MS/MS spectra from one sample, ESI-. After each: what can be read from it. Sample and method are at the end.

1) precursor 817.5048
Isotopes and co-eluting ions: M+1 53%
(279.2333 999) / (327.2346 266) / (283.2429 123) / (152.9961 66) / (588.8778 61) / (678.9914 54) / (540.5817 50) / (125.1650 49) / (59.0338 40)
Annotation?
Level 3: PG 18:2_22:6 | C46H75O10P | [M-H]-. Retention 451 s.
Peak formulas, by exact mass: 327.2346 C22H31O2-; 283.2429 C21H31-; 279.2333 C18H31O2-; 152.9961 C3H6O5P-

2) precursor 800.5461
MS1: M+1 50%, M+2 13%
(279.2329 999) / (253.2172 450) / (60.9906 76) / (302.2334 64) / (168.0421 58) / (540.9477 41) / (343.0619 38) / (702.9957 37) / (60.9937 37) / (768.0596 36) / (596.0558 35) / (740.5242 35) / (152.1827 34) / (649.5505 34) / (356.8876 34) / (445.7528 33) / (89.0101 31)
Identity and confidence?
PC 16:1_18:2, C42H78NO8P, [M+HCOO]-; phosphatidylcholine by its class-specific fragments. Retention 538 s.
Peak formulas, by exact mass: 302.2334 C16H32NO4-; 279.2329 C18H31O2-; 253.2172 C16H29O2-

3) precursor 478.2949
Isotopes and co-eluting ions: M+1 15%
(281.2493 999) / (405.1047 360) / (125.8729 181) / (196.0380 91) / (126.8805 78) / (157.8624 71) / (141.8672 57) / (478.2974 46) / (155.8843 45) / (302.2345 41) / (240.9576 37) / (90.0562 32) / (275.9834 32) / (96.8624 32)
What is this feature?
Lipid: LPE 18:1 (C23H46NO7P, [M-H]-). Double-bond position and branching are not determined. Retention 234 s.
Peak formulas, by exact mass: 478.2974 C23H45NO7P- precursor; 302.2345 C16H32NO4- loss of C7H13O3P; 281.2493 C18H33O2- loss of C5H12NO5P; 196.0380 C5H11NO5P-

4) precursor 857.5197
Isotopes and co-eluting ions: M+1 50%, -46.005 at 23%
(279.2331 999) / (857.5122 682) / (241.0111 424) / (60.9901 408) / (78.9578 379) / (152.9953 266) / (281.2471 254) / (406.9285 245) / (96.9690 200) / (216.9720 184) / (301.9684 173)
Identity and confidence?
phosphatidylinositol; PI 18:2_18:2; C45H79O13P; [M-H]-. Retention 519 s.
Peak formulas, by exact mass: 857.5122 C45H78O13P- precursor; 301.9684 C6H7O12P-•; 279.2331 C18H31O2-; 96.9690 H2O4P-

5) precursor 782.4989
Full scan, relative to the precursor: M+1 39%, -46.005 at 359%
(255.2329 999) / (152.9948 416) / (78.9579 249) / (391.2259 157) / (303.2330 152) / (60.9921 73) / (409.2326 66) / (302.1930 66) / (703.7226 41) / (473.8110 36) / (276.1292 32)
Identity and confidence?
Composition C42H73NO10P-; not identified further. Estimated probability 1.00. Retention 550 s.
Peak formulas, by exact mass: 391.2259 C19H36O6P-; 303.2330 C20H31O2-; 302.1930 C22H24N-; 255.2329 C16H31O2-

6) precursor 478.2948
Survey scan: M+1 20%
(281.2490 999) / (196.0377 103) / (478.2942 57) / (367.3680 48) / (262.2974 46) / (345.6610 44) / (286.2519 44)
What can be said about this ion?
Level 3: LPE 18:1 | C23H46NO7P | [M-H]-. Retention 212 s.
Peak formulas, by exact mass: 478.2942 C23H45NO7P- precursor; 281.2490 C18H33O2- loss of C5H12NO5P; 196.0377 C5H11NO5P-

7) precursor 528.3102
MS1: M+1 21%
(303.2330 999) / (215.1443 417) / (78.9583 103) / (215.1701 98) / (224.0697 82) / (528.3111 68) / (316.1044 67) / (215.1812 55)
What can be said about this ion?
Likely formula C27H48NO7P ([M-H]-, ion C27H47NO7P-). Estimated probability 0.92. Retention 157 s.
Peak formulas, by exact mass: 528.3111 C27H47NO7P- precursor; 303.2330 C20H31O2-; 224.0697 C7H15NO5P-; 215.1812 C16H23-; 215.1443 C15H19O-

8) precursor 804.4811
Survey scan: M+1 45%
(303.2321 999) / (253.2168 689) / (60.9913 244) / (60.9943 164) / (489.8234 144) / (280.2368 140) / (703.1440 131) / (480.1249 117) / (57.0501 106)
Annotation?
Lipid PS 36:4 (C42H74NO10P, [M+Na-2H]-); chains and positions are not fixed. This ion alone may not settle the call. Estimated probability 0.92. Retention 547 s.
Peak formulas, by exact mass: 303.2321 C18H32NaO2-; 253.2168 C14H30NaO2-

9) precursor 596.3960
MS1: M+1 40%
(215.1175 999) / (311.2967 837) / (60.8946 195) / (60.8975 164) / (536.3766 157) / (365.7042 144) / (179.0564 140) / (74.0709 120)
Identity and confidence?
[M+HCOO]- of LPC 20:0, C28H58NO7P (rule-based lipid annotation). Retention 373 s.
Peak formulas, by exact mass: 311.2967 C20H39O2-; 179.0564 C6H11O6-

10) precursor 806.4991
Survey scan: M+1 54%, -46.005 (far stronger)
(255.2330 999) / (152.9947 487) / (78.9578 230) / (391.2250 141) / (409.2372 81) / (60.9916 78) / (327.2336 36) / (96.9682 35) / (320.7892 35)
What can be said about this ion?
Composition C44H73NO10P-; not identified further. Estimated probability 0.99. Retention 534 s.
Peak formulas, by exact mass: 409.2372 C19H38O7P-; 255.2330 C16H31O2-

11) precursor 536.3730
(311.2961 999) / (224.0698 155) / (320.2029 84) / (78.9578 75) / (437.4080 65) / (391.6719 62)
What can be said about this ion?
Likely formula C27H56NO7P ([M-H]-, ion C27H55NO7P-). Estimated probability 0.95. Retention 373 s.
Peak formulas, by exact mass: 311.2961 C20H39O2-; 224.0698 C7H15NO5P-
Candidates, with the chance of each: 0.46 CCCCCCCCCCCCCCCCCCCC(=O)OCC(O)COP(=O)(O)OCCN(C)C as [M-H]-; 0.04 CCCCCCCCCCCCCCCCCCOC(=O)CC(O)COP(=O)(O)OCC[N+](C)(C)C as [M-H]-; 0.50 none of these

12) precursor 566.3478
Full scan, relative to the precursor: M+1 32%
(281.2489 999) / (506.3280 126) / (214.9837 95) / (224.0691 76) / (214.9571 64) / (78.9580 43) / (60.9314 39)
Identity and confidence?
Lipid: LPC 18:1 (C26H52NO7P, [M+HCOO]-). Retention 207 s.
Peak formulas, by exact mass: 506.3280 C25H49NO7P- loss of C2H4O2; 281.2489 C18H33O2-

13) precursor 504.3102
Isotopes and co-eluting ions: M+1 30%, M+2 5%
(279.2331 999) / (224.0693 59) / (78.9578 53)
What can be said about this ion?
Likely formula C25H48NO7P ([M-H]-, ion C25H47NO7P-). Likely class: Glycerophospholipids. Estimated probability 0.99. Retention 161 s.
Peak formulas, by exact mass: 279.2331 C18H31O2-; 224.0693 C7H15NO5P-
Candidates for C25H48NO7P [M-H]-, with the chance of each: 0.13 CCCCCC=CCC=CCCCCCCCC(=O)OCC(O)COP(=O)(O)OCCN(C)C (in silico); 0.13 CCCCCC=CCC=CCCCCCCCC(=O)OC(CO)COP(=O)(O)OCCN(C)C; 0.74 none of these

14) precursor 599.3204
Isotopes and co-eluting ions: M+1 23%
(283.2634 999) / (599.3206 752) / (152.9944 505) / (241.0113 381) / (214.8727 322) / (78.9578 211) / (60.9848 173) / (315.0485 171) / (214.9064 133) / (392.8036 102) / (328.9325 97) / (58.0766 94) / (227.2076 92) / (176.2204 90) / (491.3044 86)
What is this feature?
[M-H]- of LPI 18:0, C27H53O12P (rule-based lipid annotation). Retention 229 s.
Peak formulas, by exact mass: 599.3206 C27H52O12P- precursor; 315.0485 C9H16O10P-

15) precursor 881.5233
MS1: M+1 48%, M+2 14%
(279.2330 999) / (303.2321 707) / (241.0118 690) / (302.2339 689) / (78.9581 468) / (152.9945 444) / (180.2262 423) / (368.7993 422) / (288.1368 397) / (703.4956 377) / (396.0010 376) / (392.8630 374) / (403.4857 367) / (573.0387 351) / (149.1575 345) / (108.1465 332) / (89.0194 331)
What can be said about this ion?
phosphatidylinositol; PI 18:2_20:4; C47H79O13P; [M-H]-. Double-bond positions are not determined. Retention 498 s.
Peak formulas, by exact mass: 288.1368 C17H20O4-•; 279.2330 C18H31O2-; 241.0118 C6H10O8P-

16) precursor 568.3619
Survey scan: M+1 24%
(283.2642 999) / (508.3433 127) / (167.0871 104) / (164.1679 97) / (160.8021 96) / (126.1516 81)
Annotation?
[M+HCOO]- of LPC 18:0, C26H54NO7P (rule-based lipid annotation). Retention 300 s.
Peak formulas, by exact mass: 508.3433 C25H51NO7P- loss of C2H4O2; 283.2642 C18H35O2-; 167.0871 C13H11-

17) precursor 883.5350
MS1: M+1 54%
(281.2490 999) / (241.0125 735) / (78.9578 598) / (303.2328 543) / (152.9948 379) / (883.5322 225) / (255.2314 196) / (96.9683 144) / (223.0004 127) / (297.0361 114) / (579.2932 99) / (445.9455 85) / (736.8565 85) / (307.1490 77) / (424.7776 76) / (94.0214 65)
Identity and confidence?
Level 3: PI 18:1_20:4 | C47H81O13P | [M-H]-. Retention 538 s.
Peak formulas, by exact mass: 883.5322 C47H80O13P- precursor; 303.2328 C20H31O2-; 281.2490 C18H33O2-; 241.0125 C6H10O8P-

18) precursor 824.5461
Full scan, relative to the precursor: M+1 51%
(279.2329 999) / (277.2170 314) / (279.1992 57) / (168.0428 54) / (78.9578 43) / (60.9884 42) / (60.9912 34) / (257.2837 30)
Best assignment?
Likely formula C44H78NO8P ([M+HCOO]-, ion C45H79NO10P-). Estimated probability 0.96. Retention 509 s.
Peak formulas, by exact mass: 279.2329 C18H31O2-; 168.0428 C4H11NO4P-

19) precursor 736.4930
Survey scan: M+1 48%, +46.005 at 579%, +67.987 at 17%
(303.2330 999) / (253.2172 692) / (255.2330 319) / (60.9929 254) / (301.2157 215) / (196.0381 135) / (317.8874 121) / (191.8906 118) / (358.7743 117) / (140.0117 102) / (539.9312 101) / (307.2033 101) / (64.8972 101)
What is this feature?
[M-H]- of PE 16:1_20:4, C41H72NO8P (rule-based lipid annotation). Retention 555 s.
Peak formulas, by exact mass: 303.2330 C20H31O2-; 255.2330 C16H31O2-; 253.2172 C16H29O2-; 196.0381 C5H11NO5P-; 140.0117 C2H7NO4P-; 60.9929 CHO3-

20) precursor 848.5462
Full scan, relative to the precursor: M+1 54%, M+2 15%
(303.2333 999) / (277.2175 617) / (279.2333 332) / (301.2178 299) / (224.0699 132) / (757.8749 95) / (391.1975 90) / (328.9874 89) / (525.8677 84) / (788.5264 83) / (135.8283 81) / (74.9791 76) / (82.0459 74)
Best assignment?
Lipid: PC 38:7 (C46H78NO8P, [M+HCOO]-). Retention 509 s.
Peak formulas, by exact mass: 788.5264 C45H75NO8P- loss of C2H4O2; 303.2333 C20H31O2-; 301.2178 C20H29O2-; 279.2333 C18H31O2-; 277.2175 C18H29O2-; 224.0699 C7H15NO5P-

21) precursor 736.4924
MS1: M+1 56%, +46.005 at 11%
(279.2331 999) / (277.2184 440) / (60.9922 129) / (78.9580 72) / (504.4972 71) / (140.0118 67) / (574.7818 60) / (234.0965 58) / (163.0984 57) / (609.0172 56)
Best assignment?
Fragments are those of a phosphatidylethanolamine. Mass fits PE 18:2_18:3, C41H72NO8P, as [M-H]-. Double-bond positions are not determined. Retention 534 s.
Peak formulas, by exact mass: 279.2331 C18H31O2-; 277.2184 C18H29O2-; 163.0984 C7H15O4-; 140.0118 C2H7NO4P-

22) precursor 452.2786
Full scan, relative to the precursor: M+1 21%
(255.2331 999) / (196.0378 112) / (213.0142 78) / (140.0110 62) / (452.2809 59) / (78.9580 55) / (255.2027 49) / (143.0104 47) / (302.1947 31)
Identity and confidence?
Lipid: LPE 16:0 (C21H44NO7P, [M-H]-). The spectrum gives chain length, not branching or attachment site. Retention 225 s.
Peak formulas, by exact mass: 452.2809 C21H43NO7P- precursor; 255.2331 C16H31O2- loss of C5H12NO5P; 196.0378 C5H11NO5P-

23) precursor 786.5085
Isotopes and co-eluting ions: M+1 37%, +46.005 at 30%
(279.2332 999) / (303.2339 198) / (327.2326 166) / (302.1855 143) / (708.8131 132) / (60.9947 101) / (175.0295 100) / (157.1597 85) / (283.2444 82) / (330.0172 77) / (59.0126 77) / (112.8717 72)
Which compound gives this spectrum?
Likely formula C45H74NO8P ([M-H]-, ion C45H73NO8P-). Estimated probability 0.93. Retention 534 s.
Peak formulas, by exact mass: 330.0172 C15H9NO6P-; 303.2339 C20H31O2-; 283.2444 C21H31-; 279.2332 C18H31O2-; 157.1597 C10H21O-

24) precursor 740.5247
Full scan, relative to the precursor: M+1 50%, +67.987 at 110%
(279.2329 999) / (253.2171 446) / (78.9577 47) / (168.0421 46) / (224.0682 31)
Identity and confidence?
Likely formula C41H76NO8P ([M-H]-, ion C41H75NO8P-). Estimated probability 1.00. Retention 538 s.
Peak formulas, by exact mass: 279.2329 C18H31O2-; 253.2171 C16H29O2-

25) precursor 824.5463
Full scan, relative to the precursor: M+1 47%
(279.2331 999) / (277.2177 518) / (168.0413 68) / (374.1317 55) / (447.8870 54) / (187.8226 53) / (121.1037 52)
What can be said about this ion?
Likely formula C44H78NO8P ([M+HCOO]-, ion C45H79NO10P-). Estimated probability 0.98. Retention 520 s.
Peak formulas, by exact mass: 279.2331 C18H31O2-; 277.2177 C18H29O2-

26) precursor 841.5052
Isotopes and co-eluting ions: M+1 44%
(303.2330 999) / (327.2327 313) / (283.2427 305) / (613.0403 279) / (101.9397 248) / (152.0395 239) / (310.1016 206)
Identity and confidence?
Likely formula C48H75O10P ([M-H]-, ion C48H74O10P-). Likely class: Glycerophospholipids. Estimated probability 0.94. Retention 453 s.
Peak formulas, by exact mass: 310.1016 C22H14O2-•; 303.2330 C20H31O2-

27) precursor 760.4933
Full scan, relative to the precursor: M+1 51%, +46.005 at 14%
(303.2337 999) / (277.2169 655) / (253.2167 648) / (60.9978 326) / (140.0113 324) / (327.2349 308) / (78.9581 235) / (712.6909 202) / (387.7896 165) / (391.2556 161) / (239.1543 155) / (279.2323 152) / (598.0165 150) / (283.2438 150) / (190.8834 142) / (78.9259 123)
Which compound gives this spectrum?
Lipid: PE 38:7 (C43H72NO8P, [M-H]-). Retention 524 s.
Peak formulas, by exact mass: 327.2349 C22H31O2-; 303.2337 C20H31O2-; 283.2438 C21H31-; 239.1543 C13H21NO3-•; 140.0113 C2H7NO4P-

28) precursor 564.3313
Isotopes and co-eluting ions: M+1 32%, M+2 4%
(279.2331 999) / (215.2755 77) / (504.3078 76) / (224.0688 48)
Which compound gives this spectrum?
Fragments are those of a lysophosphatidylcholine. Mass fits LPC 18:2, C26H50NO7P, as [M+HCOO]-. Retention 161 s.
Peak formulas, by exact mass: 279.2331 C18H31O2-

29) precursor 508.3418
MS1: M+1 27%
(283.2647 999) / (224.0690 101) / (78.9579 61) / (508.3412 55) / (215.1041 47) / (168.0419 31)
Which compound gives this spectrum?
Likely formula C25H52NO7P ([M-H]-, ion C25H51NO7P-). Estimated probability 0.99. Retention 293 s.
Peak formulas, by exact mass: 508.3412 C25H51NO7P- precursor; 283.2647 C18H35O2-
Candidates for C25H52NO7P [M-H]-, with the chance of each: 0.47 CCCCCCCCCCCCCCCCCC(=O)OCC(O)COP(=O)(O)OCCN(C)C; 0.53 none of these

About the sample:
Organism: Mus musculus
Instrument: Thermo Q Exactive HF-X Orbitrap
Study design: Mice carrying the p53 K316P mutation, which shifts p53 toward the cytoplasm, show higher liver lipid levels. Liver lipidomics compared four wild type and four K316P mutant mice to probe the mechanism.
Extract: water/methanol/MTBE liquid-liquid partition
Genotype: p53 K316P mutant
Method: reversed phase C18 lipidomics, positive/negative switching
Material: liver
Strain: C57BL/6J
Study: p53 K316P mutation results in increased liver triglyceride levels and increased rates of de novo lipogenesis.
